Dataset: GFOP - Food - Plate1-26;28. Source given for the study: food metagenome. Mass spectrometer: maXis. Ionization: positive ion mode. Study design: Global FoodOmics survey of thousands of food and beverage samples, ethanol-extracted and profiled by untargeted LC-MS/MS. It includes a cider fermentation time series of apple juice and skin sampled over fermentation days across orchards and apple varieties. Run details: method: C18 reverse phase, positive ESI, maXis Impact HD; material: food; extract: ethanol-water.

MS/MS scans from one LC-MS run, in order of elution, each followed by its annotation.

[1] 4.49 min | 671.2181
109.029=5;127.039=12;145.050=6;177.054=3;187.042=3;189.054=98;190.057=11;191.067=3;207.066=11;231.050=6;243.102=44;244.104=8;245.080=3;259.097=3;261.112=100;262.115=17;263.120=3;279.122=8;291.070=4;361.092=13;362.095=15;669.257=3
Ion C30H39O17+, likely [M+H]+ of C30H38O17; structure open.
Peak assignments: 109.029 C6H5O2+; 127.039 C6H7O3+; 189.054 C11H9O3+; 231.050 C9H11O7+; 243.102 C15H15O3+; 261.112 C15H17O4+; 279.122 C15H19O5+; 361.092 C18H17O8+

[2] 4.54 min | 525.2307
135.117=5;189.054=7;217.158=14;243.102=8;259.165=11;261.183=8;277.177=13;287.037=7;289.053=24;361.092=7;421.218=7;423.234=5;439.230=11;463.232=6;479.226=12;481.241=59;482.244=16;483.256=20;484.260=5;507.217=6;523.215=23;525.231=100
Ion C24H38NaO11+, likely [M+Na]+ of C24H38O11; structure open.
Peak assignments: 135.117 C10H15+; 189.054 C11H9O3+; 217.158 C15H21O+; 243.102 C15H15O3+; 259.165 C15H24NaO2+; 261.183 C15H26NaO2+; 277.177 C15H26NaO3+; 287.037 C9H12NaO9+; 289.053 C9H14NaO9+; 421.218 C21H34NaO7+; 423.234 C21H36NaO7+; 439.230 C21H36NaO8+ (loss of C3H2O3); 479.226 C23H36NaO9+ (loss of CH2O2); 481.241 C23H38NaO9+ (loss of CO2); 507.217 C24H36NaO10+ (loss of H2O); 525.231 C24H38NaO11+ precursor

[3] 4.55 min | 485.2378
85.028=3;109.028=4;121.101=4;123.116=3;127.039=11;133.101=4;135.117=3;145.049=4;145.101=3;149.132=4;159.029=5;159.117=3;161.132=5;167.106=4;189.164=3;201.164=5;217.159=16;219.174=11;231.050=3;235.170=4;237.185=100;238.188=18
The ion is C24H37O10+. Likely class: Prenol lipids.
Peak assignments: 121.101 C9H13+; 127.039 C6H7O3+; 159.029 C6H7O5+; 161.132 C12H17+; 201.164 C15H21+; 217.159 C15H21O+; 219.174 C15H23O+; 235.170 C15H23O2+; 237.185 C15H25O2+
